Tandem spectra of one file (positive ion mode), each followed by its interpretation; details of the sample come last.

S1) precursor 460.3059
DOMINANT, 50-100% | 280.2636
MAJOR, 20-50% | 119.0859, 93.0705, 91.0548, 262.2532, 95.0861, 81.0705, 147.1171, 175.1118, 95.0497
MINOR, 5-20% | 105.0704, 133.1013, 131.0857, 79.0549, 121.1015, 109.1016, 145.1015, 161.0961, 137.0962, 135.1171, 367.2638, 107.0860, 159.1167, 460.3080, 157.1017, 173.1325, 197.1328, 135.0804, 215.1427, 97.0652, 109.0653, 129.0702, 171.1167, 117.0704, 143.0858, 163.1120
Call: Composition C27H42NO5+; not identified further. (p = 0.99). Observed at 9.1 min.
Peaks:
  460.3080 precursor
  367.2638 C25H35O2+
  280.2636 C18H34NO+
  262.2532 C18H32N+
  197.1328 C15H17+
  175.1118 C12H15O+
  173.1325 C13H17+
  171.1167 C13H15+
  163.1120 C11H15O+
  161.0961 C11H13O+
  159.1167 C12H15+
  157.1017 C12H13+
  147.1171 C11H15+
  143.0858 C11H11+
  137.0962 C9H13O+
  135.1171 C10H15+
  135.0804 C9H11O+
  133.1013 C10H13+
  131.0857 C10H11+
  129.0702 C10H9+
  121.1015 C9H13+
  119.0859 C9H11+
  117.0704 C9H9+
  109.1016 C8H13+
  109.0653 C7H9O+
  107.0860 C8H11+
  105.0704 C8H9+
  97.0652 C6H9O+
  95.0861 C7H11+
  95.0497 C6H7O+
  93.0705 C7H9+
  91.0548 C7H7+
  81.0705 C6H9+
  79.0549 C6H7+

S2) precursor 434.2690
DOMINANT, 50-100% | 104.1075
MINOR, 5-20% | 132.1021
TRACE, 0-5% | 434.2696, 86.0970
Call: Formula C28H35NO3 ([M+H]+), rings plus double bonds: 12. No structure assigned. Observed at 9.2 min.
Peaks:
  434.2696 precursor
  132.1021 C6H14NO2+
  104.1075 C5H14NO+

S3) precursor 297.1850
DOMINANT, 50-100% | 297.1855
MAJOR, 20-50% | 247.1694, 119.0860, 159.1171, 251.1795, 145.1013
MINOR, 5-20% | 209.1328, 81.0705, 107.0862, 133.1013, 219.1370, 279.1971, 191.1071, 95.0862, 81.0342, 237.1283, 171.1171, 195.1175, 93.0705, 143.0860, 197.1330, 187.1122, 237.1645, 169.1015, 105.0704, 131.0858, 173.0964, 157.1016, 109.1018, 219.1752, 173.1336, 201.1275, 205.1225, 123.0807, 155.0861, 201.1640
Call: Composition C20H25O2+; not identified further. (p = 1.00). Observed at 9.1 min.
Peaks:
  297.1855 precursor
  251.1795 C19H23+
  247.1694 C16H23O2+
  237.1645 C18H21+
  237.1283 C17H17O+
  209.1328 C16H17+
  205.1225 C13H17O2+
  201.1640 C15H21+
  201.1275 C14H17O+
  197.1330 C15H17+
  195.1175 C15H15+
  191.1071 C12H15O2+
  187.1122 C13H15O+
  173.1336 C13H17+
  173.0964 C12H13O+
  171.1171 C13H15+
  169.1015 C13H13+
  159.1171 C12H15+
  157.1016 C12H13+
  155.0861 C12H11+
  143.0860 C11H11+
  133.1013 C10H13+
  131.0858 C10H11+
  123.0807 C8H11O+
  119.0860 C9H11+
  109.1018 C8H13+
  107.0862 C8H11+
  105.0704 C8H9+
  95.0862 C7H11+
  93.0705 C7H9+
  81.0705 C6H9+
  81.0342 C5H5O+

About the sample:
Source given for the study: environmental samples
Instrument: Q Exactive
Preparation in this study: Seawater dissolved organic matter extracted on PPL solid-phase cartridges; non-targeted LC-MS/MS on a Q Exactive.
Extract: PPL solid-phase extraction
Material: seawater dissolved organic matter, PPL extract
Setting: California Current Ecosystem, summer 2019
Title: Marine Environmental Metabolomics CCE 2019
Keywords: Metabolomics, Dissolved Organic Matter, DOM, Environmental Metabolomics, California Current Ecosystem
